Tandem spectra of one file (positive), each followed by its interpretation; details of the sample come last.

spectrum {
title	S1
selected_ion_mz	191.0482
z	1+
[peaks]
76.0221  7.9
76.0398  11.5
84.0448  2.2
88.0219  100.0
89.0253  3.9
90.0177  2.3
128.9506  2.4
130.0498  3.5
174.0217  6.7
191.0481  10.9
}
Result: Ion C6H11N2O3S+, likely [M+H]+ of C6H10N2O3S; structure open. Likely class: Carboxylic acids and derivatives. Estimated probability 1.00. Elutes at 18 s.
Assigned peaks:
191.0481 = C6H11N2O3S+ precursor
174.0217 = C6H8NO3S+ loss of NH3
88.0219 = C3H6NS+ loss of C3H5NO3
76.0398 = C2H6NO2+ loss of C4H5NOS
76.0221 = C2H6NS+ loss of C4H5NO3
Possible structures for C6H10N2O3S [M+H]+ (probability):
2-[[(4R)-1,3-thiazolidine-4-carbonyl]amino]acetic acid, O=C(O)CNC(=O)C1CSCN1 (in silico) 0.19
other 0.81

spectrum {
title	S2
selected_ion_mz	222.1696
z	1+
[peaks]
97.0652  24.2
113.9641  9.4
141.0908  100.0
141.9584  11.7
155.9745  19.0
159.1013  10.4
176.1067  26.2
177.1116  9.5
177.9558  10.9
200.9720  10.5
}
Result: Ion C10H24NO4+, likely [M+NH4]+ of C10H20O4; structure open. Estimated probability 0.97. Elutes at 43 s.
Assigned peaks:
159.1013 = C8H15O3+ loss of C2H9NO
141.0908 = C8H13O2+ loss of C2H11NO2
97.0652 = C6H9O+ loss of C4H15NO3

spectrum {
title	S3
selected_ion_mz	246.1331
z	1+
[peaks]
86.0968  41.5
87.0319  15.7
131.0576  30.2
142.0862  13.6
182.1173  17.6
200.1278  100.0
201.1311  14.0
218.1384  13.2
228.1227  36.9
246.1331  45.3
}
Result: Composition C11H20NO5+; not identified further. Likely class: Carboxylic acids and derivatives. Estimated probability 1.00. Elutes at 23 s.
Assigned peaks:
246.1331 = C11H20NO5+ precursor
228.1227 = C11H18NO4+ loss of H2O
218.1384 = C10H20NO4+ loss of CO
200.1278 = C10H18NO3+ loss of CH2O2
182.1173 = C10H16NO2+ loss of CH2O2 + H2O
142.0862 = C7H12NO2+ loss of C4H8O3
86.0968 = C5H12N+ loss of C6H8O5

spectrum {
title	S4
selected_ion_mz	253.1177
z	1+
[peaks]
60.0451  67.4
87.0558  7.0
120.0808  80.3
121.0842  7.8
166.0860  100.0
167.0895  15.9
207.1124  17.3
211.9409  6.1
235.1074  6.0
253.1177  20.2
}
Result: Ser-phe, NC(CO)C(=O)NC(Cc1ccccc1)C(=O)O or a close isomer (C12H16N2O4, [M+H]+). Likely class: Carboxylic acids and derivatives. Estimated probability 0.93. Elutes at 50 s.
Assigned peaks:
253.1177 = C12H17N2O4+ precursor
235.1074 = C12H15N2O3+ loss of H2O
207.1124 = C11H15N2O2+ loss of CH2O2
166.0860 = C9H12NO2+ loss of C3H5NO2
120.0808 = C8H10N+ loss of C4H7NO4
87.0558 = C3H7N2O+ loss of C9H10O3
60.0451 = C2H6NO+ loss of C10H11NO3
Possible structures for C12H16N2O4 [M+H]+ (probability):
Ser-phe, NC(CO)C(=O)NC(Cc1ccccc1)C(=O)O 0.93
other 0.07

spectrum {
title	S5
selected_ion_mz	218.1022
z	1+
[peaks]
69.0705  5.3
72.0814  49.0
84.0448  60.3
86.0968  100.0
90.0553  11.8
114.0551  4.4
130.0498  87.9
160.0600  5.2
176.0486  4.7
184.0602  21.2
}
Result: Ion C9H16NO5+, likely [M+H]+ of C9H15NO5; structure open. Likely class: Carboxylic acids and derivatives. Estimated probability 0.98. Elutes at 19 s.
Assigned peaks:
184.0602 = C8H10NO4+ loss of CH6O
160.0600 = C6H10NO4+ loss of C3H6O
130.0498 = C5H8NO3+ loss of C4H8O2
114.0551 = C5H8NO2+ loss of C4H8O3
90.0553 = C3H8NO2+ loss of C6H8O3
86.0968 = C5H12N+ loss of C4H4O5
84.0448 = C4H6NO+ loss of C5H10O4
72.0814 = C4H10N+ loss of C5H6O5
69.0705 = C5H9+ loss of C4H7NO5

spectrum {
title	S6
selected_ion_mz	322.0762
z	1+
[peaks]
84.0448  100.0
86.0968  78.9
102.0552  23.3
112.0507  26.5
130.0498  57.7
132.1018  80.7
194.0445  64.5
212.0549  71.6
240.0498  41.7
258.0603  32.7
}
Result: Ion C11H16NO10+, likely [M+H]+ of C11H15NO10; structure open. Likely class: Carboxylic acids and derivatives. Estimated probability 1.00. Elutes at 22 s.
Assigned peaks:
258.0603 = C10H12NO7+ loss of CH2O2 + H2O
240.0498 = C10H10NO6+ loss of CH6O4
212.0549 = C9H10NO5+ loss of C2H6O5
194.0445 = C9H8NO4+ loss of C2H8O6
130.0498 = C5H8NO3+ loss of C6H8O7
102.0552 = C4H8NO2+
86.0968 = C5H12N+
84.0448 = C4H6NO+
Possible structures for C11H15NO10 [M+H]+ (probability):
O=C(O)CCC(NC(=O)CC(O)(CC(=O)O)C(=O)O)C(=O)O 0.41
O=C(O)CCC(NC(=O)C(O)(CC(=O)O)CC(=O)O)C(=O)O 0.08
other 0.51

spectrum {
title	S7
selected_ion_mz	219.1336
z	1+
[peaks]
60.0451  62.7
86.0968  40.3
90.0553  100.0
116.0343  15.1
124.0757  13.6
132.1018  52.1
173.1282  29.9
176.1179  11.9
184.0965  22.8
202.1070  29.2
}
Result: Ion C9H19N2O4+, likely [M+H]+ of C9H18N2O4; structure open. Likely class: Carboxylic acids and derivatives. Estimated probability 0.95. Elutes at 34 s.
Assigned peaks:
202.1070 = C9H16NO4+ loss of NH3
184.0965 = C9H14NO3+ loss of H2O + NH3
173.1282 = C8H17N2O2+ loss of CH2O2
132.1018 = C6H14NO2+ loss of C3H5NO2
124.0757 = C7H10NO+ loss of C2H9NO3
116.0343 = C4H6NO3+ loss of C5H13NO
90.0553 = C3H8NO2+ loss of C6H11NO2
86.0968 = C5H12N+ loss of C4H7NO4
60.0451 = C2H6NO+ loss of C7H13NO3
Possible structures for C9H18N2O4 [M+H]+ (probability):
Pantothenamide, CC(C)(CO)C(O)C(=O)NCCC(N)=O 0.47
CC(C)(CN)C(O)C(=O)NCCC(=O)O 0.04
other 0.49

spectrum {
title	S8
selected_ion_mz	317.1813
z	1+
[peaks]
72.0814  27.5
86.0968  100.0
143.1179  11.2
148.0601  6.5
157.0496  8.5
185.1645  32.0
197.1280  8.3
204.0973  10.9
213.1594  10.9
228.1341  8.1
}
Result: Ion C13H25N4O5+, likely [M+H]+ of C13H24N4O5; structure open. Estimated probability 0.76. Elutes at 33 s.
Assigned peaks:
228.1341 = C10H18N3O3+ loss of C3H7NO2
213.1594 = C11H21N2O2+ loss of C2H4N2O3
204.0973 = C7H14N3O4+ loss of C6H11NO
197.1280 = C10H17N2O2+ loss of C3H8N2O3
185.1645 = C10H21N2O+ loss of C3H4N2O4
157.0496 = C7H9O4+ loss of C6H16N4O
148.0601 = C5H10NO4+ loss of C8H15N3O
143.1179 = C7H15N2O+ loss of C6H10N2O4
86.0968 = C5H12N+
72.0814 = C4H10N+

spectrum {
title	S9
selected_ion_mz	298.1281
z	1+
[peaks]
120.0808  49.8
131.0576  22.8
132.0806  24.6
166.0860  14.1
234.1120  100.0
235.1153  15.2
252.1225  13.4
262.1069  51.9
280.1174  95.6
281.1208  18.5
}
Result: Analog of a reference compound (O=CC(NC(Cc1ccccc1)C(=O)O)C(O)C(O)C(O)CO); mass difference -30.0106, -CH2O. 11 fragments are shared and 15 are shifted. Likely C14H19NO6, observed as [M+H]+. The formula is firmer than the structure. Elutes at 32 s.
Assigned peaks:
280.1174 = C14H18NO5+ loss of H2O
262.1069 = C14H16NO4+ loss of 2 H2O
252.1225 = C13H18NO4+ loss of CH2O2
234.1120 = C13H16NO3+ loss of CH2O2 + H2O
166.0860 = C9H12NO2+ loss of C5H8O4
132.0806 = C9H10N+ loss of C5H10O6
120.0808 = C8H10N+ loss of C6H10O6

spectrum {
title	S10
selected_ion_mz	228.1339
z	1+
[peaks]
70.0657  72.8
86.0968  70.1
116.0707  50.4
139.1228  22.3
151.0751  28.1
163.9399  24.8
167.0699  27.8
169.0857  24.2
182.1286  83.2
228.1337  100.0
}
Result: Ion C10H18N3O3+, likely [M+H]+ of C10H17N3O3; structure open. Likely class: Carboxylic acids and derivatives. Estimated probability 0.91. Elutes at 45 s.
Assigned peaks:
228.1337 = C10H18N3O3+ precursor
182.1286 = C9H16N3O+ loss of CH2O2
169.0857 = C9H13O3+ loss of CH5N3
167.0699 = C9H11O3+ loss of CH7N3
151.0751 = C9H11O2+ loss of CH7N3O
139.1228 = C8H15N2+ loss of C2H3NO3
116.0707 = C5H10NO2+ loss of C5H8N2O
86.0968 = C5H12N+ loss of C5H6N2O3
70.0657 = C4H8N+ loss of C6H10N2O3

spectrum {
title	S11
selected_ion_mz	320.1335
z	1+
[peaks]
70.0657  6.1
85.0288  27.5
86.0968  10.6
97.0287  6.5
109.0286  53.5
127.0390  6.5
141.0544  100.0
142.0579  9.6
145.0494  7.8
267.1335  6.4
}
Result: Ion C13H22NO8+, likely [M+NH4]+ of C13H18O8; structure open. Likely class: Organooxygen compounds. Estimated probability 0.96. Elutes at 29 s.
Assigned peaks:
145.0494 = C6H9O4+ loss of C7H13NO4
141.0544 = C7H9O3+ loss of C6H13NO5
127.0390 = C6H7O3+ loss of C7H15NO5
109.0286 = C6H5O2+
97.0287 = C5H5O2+
85.0288 = C4H5O2+
Possible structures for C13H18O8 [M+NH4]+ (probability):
Methoxybenzenediol + O-Hex, COc1cc(O)ccc1OC1OC(CO)C(O)C(O)C1O 0.26
COc1cc(O)cc(OC2OC(CO)C(O)C(O)C2O)c1 0.13
Tachioside, COc1cc(OC2OC(CO)C(O)C(O)C2O)ccc1O 0.12
COc1ccc(O)c(OC2OC(CO)C(O)C(O)C2O)c1 0.07
COc1c(O)cccc1OC1OC(CO)C(O)C(O)C1O 0.06
other 0.36

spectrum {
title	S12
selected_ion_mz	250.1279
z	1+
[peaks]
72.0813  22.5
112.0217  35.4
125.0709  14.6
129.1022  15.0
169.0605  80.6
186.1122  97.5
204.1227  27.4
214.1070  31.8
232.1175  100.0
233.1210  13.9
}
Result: Ion C10H20NO6+, likely [M+H]+ of C10H19NO6; structure open. Likely class: Carboxylic acids and derivatives. Estimated probability 0.98. Elutes at 20 s.
Assigned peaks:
232.1175 = C10H18NO5+ loss of H2O
214.1070 = C10H16NO4+ loss of 2 H2O
204.1227 = C9H18NO4+ loss of CH2O2
186.1122 = C9H16NO3+ loss of CH2O2 + H2O
72.0813 = C4H10N+ loss of C6H10O6
Possible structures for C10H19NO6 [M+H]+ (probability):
CC(C)C(NCC(=O)C(O)C(O)CO)C(=O)O 0.23
CC(C)C(NCC1(O)OCC(O)C1O)C(=O)O (in silico) 0.04
O=C(O)C1CCCN1CC(O)C(O)C(O)CO 0.04
other 0.69

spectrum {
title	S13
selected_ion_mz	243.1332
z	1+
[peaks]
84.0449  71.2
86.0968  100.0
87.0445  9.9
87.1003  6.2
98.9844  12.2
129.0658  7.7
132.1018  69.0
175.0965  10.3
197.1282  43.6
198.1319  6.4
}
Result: Composition C11H19N2O4+; not identified further. Likely class: Carboxylic acids and derivatives. Estimated probability 1.00. Elutes at 41 s.
Assigned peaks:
197.1282 = C10H17N2O2+ loss of CH2O2
175.0965 = C8H15O4+ loss of C3H4N2
132.1018 = C6H14NO2+ loss of C5H5NO2
129.0658 = C5H9N2O2+ loss of C6H10O2
87.0445 = C4H7O2+ loss of C7H12N2O2
86.0968 = C5H12N+ loss of C6H7NO4
84.0449 = C4H6NO+ loss of C7H13NO3

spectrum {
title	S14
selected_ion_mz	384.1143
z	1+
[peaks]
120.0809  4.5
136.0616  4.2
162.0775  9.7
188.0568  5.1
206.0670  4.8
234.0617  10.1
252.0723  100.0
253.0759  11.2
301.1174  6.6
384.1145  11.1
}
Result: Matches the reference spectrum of S-N6-succinyladenosine. Formula C14H17N5O8, ion [M+H]+, structure O=C(O)CC(Nc1ncnc2c1ncn2C1OC(CO)C(O)C1O)C(=O)O. Belongs to Nucleosides, nucleotides, and analogues / Purine nucleosides. Elutes at 42 s.
Assigned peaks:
384.1145 = C14H18N5O8+ precursor
252.0723 = C9H10N5O4+ (piece *n1cnc2c(NC(CC(=O)O)C(=O)O)ncnc21)
206.0670 = C8H8N5O2+ loss of C6H10O6
188.0568 = C8H6N5O+ loss of C6H12O7
162.0775 = C7H8N5+
136.0616 = C5H6N5+ protonated adenine

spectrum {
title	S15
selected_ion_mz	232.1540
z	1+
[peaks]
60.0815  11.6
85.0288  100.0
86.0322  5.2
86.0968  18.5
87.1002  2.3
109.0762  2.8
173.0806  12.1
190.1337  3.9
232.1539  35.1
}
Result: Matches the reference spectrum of CAR 4:0: C11H21NO4, ion [M+H]+. Class: acylcarnitine. Elutes at 43 s.
Assigned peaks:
232.1539 = C11H22NO4+ precursor
173.0806 = C8H13O4+ loss of C3H9N
85.0288 = C4H5O2+ loss of C7H17NO2
60.0815 = C3H10N+ loss of C8H12O4

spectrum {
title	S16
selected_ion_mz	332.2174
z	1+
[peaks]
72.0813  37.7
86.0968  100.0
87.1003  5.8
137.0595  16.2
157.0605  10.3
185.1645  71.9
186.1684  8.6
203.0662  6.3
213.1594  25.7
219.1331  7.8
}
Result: Ion C15H30N3O5+, likely [M+H]+ of C15H29N3O5; structure open. Estimated probability 0.96. Elutes at 44 s.
Assigned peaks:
219.1331 = C9H19N2O4+ loss of C6H11NO
213.1594 = C11H21N2O2+ loss of C4H9NO3
203.0662 = C7H11N2O5+ loss of C8H19N
185.1645 = C10H21N2O+ loss of C5H9NO4
157.0605 = C6H9N2O3+ loss of C9H21NO2
137.0595 = C8H9O2+ loss of C7H21N3O3
86.0968 = C5H12N+
72.0813 = C4H10N+
Possible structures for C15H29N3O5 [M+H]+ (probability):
Leu-Val-Thr, CC(C)CC(N)C(=O)NC(C(=O)NC(C(=O)O)C(C)O)C(C)C 0.09
Ile-Val-Thr, CCC(C)C(N)C(=O)NC(C(=O)NC(C(=O)O)C(C)O)C(C)C 0.03
other 0.88

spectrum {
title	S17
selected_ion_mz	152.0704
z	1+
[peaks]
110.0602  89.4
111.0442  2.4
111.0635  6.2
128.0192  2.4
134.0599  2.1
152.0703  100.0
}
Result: C8H9NO2, seen as [M+H]+; assigned to Acetaminophen, CC(=O)Nc1ccc(O)cc1. Likely class: Phenols. Estimated probability 0.94. Elutes at 47 s.
Assigned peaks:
152.0703 = C8H10NO2+ precursor
110.0602 = C6H8NO+ loss of C2H2O
Possible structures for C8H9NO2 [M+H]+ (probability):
Acetaminophen, CC(=O)Nc1ccc(O)cc1 0.94
other 0.06

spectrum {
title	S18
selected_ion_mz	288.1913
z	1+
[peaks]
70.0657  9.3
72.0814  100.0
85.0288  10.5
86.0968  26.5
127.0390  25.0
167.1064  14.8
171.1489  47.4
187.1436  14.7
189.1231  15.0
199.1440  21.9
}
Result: Ion C13H26N3O4+, likely [M+H]+ of C13H25N3O4; structure open. Estimated probability 0.95. Elutes at 29 s.
Assigned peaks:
199.1440 = C10H19N2O2+ loss of C3H7NO2
189.1231 = C8H17N2O3+ loss of C5H9NO
187.1436 = C9H19N2O2+ loss of C4H7NO2
171.1489 = C9H19N2O+ loss of C4H7NO3
167.1064 = C10H15O2+ loss of C3H11N3O2
127.0390 = C6H7O3+ loss of C7H19N3O
86.0968 = C5H12N+
85.0288 = C4H5O2+
72.0814 = C4H10N+
70.0657 = C4H8N+

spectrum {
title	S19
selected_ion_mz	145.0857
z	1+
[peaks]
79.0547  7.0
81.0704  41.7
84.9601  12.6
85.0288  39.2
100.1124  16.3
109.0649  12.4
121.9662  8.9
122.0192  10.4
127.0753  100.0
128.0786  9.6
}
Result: Ion C7H13O3+, likely [M+H]+ of C7H12O3; structure open. Estimated probability 0.95. Elutes at 38 s.
Assigned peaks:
127.0753 = C7H11O2+ loss of H2O
109.0649 = C7H9O+ loss of 2 H2O
85.0288 = C4H5O2+ loss of C3H8O
81.0704 = C6H9+ loss of CH2O2 + H2O
79.0547 = C6H7+ loss of CH6O3
Possible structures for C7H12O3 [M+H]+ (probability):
3-(oxolan-2-yl)propanoic acid, O=C(O)CCC1CCCO1 0.06
5-(2-hydroxypropyl)oxolan-2-one, CC(O)CC1CCC(=O)O1 0.04
other 0.90

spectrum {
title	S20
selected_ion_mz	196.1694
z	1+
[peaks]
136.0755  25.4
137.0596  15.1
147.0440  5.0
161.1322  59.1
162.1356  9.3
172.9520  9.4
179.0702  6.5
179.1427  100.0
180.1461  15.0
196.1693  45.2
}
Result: Composition C12H22NO+; not identified further. Estimated probability 1.00. Elutes at 37 s.
Assigned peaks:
196.1693 = C12H22NO+ precursor
179.1427 = C12H19O+ loss of NH3
161.1322 = C12H17+ loss of H2O + NH3
Possible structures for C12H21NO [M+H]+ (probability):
3-Amino-5,7-dimethyl-1-adamantanol, CC12CC3(C)CC(N)(C1)CC(O)(C2)C3 0.18
3-(1-aminoethyl)adamantan-1-ol, CC(N)C12CC3CC(CC(O)(C3)C1)C2 0.07
other 0.75

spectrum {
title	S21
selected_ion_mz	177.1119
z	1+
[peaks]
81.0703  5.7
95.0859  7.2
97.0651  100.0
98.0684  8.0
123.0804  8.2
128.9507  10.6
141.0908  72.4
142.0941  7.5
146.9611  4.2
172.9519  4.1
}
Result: Ion C8H17O4+, likely [M+H]+ of C8H16O4; structure open. Estimated probability 0.96. Elutes at 44 s.
Assigned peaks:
141.0908 = C8H13O2+ loss of 2 H2O
123.0804 = C8H11O+ loss of 3 H2O
97.0651 = C6H9O+ loss of C2H8O3
95.0859 = C7H11+ loss of CH6O4
81.0703 = C6H9+ loss of C2H8O4
Possible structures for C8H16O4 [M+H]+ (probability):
CC(O)C1(O)CCC(O)OC1C (in silico) 0.18
2,3-Dihydropyrenophorolic acid, CC(O)CCC(O)CCC(=O)O 0.04
other 0.78

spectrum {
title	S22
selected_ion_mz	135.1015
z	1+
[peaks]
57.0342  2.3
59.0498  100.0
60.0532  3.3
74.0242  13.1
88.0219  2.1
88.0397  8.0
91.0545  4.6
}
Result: Ion C6H15O3+, likely [M+H]+ of C6H14O3; structure open. Likely class: Organooxygen compounds. Estimated probability 0.97. Elutes at 35 s.
Assigned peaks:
59.0498 = C3H7O+ loss of C3H8O2

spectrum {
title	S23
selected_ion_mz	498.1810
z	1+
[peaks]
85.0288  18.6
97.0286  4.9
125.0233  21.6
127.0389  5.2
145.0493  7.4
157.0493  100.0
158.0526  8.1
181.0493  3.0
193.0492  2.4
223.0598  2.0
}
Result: Ion C19H32NO14+, likely [M+NH4]+ of C19H28O14; structure open. Estimated probability 0.99. Elutes at 26 s.
Assigned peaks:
157.0493 = C7H9O4+
145.0493 = C6H9O4+
127.0389 = C6H7O3+
125.0233 = C6H5O3+
97.0286 = C5H5O2+
85.0288 = C4H5O2+
Possible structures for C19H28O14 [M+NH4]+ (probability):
COc1cc(OC2OC(COC3OC(CO)C(O)C(O)C3O)C(O)C(O)C2O)cc(O)c1O (in silico) 0.09
COc1c(O)cc(OC2OC(COC3OC(CO)C(O)C(O)C3O)C(O)C(O)C2O)cc1O (in silico) 0.04
other 0.87

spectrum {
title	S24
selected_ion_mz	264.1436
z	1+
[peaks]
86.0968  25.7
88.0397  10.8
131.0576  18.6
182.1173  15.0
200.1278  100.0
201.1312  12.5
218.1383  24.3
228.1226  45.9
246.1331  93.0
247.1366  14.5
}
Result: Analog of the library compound (CC(C)CC(NC(C=O)C(O)C(O)C(O)CO)C(=O)O); mass difference -30.0106, -CH2O. (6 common, 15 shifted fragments) Formula C11H21NO6, [M+H]+. The formula is firmer than the structure. Elutes at 23 s.
Assigned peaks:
246.1331 = C11H20NO5+ loss of H2O
228.1226 = C11H18NO4+ loss of 2 H2O
218.1383 = C10H20NO4+ loss of CH2O2
200.1278 = C10H18NO3+ loss of CH2O2 + H2O
182.1173 = C10H16NO2+ loss of CH6O4
88.0397 = C3H6NO2+ loss of C8H16O4
86.0968 = C5H12N+ loss of C6H10O6

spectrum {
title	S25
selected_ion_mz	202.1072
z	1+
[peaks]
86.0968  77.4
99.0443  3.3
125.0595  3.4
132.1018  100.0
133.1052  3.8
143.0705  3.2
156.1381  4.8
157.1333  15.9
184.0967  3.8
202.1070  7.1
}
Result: Composition C9H16NO4+; not identified further. Likely class: Carboxylic acids and derivatives. Estimated probability 0.95. Elutes at 37 s.
Assigned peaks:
202.1070 = C9H16NO4+ precursor
132.1018 = C6H14NO2+ loss of C3H2O2
86.0968 = C5H12N+ loss of C4H4O4

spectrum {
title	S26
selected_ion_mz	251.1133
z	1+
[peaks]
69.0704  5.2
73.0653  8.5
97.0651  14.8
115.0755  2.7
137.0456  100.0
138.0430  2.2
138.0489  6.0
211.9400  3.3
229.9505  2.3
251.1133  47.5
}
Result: Ion C11H15N4O3+, likely [M+H]+ of C11H14N4O3; structure open. Estimated probability 0.95. Elutes at 43 s.
Assigned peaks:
251.1133 = C11H15N4O3+ precursor
137.0456 = C5H5N4O+ loss of C6H10O2
97.0651 = C6H9O+ loss of C5H6N4O2
73.0653 = C4H9O+ loss of C7H6N4O2
69.0704 = C5H9+ loss of C6H6N4O3
Possible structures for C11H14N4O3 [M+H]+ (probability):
O=C(O)CCCCCn1cnc2c(=O)[nH]cnc21 (in silico) 0.18
Aristeromycin M, CC1CC(n2cnc3c(=O)[nH]cnc32)C(O)C1O 0.06
other 0.76

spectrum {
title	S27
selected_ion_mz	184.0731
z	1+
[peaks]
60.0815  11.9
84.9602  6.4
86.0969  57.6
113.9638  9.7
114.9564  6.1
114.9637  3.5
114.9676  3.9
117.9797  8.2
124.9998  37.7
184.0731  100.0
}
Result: Composition C5H15NO4P+; not identified further. Likely class: Organonitrogen compounds. Estimated probability 1.00. Elutes at 28 s.
Assigned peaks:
184.0731 = C5H15NO4P+ precursor
124.9998 = C2H6O4P+ loss of C3H9N
86.0969 = C5H12N+ loss of H3PO4
60.0815 = C3H10N+ loss of C2H5O4P

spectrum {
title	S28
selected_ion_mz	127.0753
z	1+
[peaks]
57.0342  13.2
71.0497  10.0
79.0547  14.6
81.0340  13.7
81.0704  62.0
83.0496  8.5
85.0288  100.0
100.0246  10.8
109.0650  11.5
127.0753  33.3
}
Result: Composition C7H11O2+; not identified further. Estimated probability 1.00. Elutes at 38 s.
Assigned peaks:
127.0753 = C7H11O2+ precursor
109.0650 = C7H9O+ loss of H2O
85.0288 = C4H5O2+ loss of C3H6
83.0496 = C5H7O+ loss of C2H4O
81.0704 = C6H9+ loss of CH2O2
81.0340 = C5H5O+ loss of C2H6O
79.0547 = C6H7+ loss of CH4O2
71.0497 = C4H7O+ loss of C3H4O
57.0342 = C3H5O+ loss of C4H6O

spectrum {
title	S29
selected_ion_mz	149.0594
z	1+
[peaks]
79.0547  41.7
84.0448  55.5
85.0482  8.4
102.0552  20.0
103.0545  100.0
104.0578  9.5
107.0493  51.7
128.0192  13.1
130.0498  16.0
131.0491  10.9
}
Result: Ion C9H9O2+, likely [M+H]+ of C9H8O2; structure open. Estimated probability 0.99. Elutes at 31 s.
Assigned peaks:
131.0491 = C9H7O+ loss of H2O
107.0493 = C7H7O+ loss of C2H2O
103.0545 = C8H7+ loss of CH2O2
79.0547 = C6H7+ loss of C3H2O2

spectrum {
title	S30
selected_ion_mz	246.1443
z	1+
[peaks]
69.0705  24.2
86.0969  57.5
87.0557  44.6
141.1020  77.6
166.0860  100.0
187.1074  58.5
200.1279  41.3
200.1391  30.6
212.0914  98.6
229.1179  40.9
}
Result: Ion C10H20N3O4+, likely [M+H]+ of C10H19N3O4; structure open. Likely class: Carboxylic acids and derivatives. Estimated probability 0.97. Elutes at 32 s.
Assigned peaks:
229.1179 = C10H17N2O4+ loss of NH3
200.1391 = C9H18N3O2+ loss of CH2O2
187.1074 = C8H15N2O3+ loss of C2H5NO
166.0860 = C9H12NO2+ loss of CH8N2O2
141.1020 = C7H13N2O+ loss of C3H7NO3
87.0557 = C3H7N2O+ loss of C7H13NO3
86.0969 = C5H12N+ loss of C5H8N2O4
69.0705 = C5H9+ loss of C5H11N3O4
Possible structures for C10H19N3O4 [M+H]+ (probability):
Asparaginyl-Isoleucine, CCC(C)C(NC(=O)C(N)CC(N)=O)C(=O)O 0.18
Asn-Leu, CC(C)CC(NC(=O)C(N)CC(N)=O)C(=O)O 0.04
other 0.78

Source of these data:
Source: Homo sapiens
MS platform: Q Exactive
Study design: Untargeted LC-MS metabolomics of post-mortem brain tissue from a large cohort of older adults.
Run details: material: brain tissue
Project: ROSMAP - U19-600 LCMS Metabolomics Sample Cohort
Tags: brain
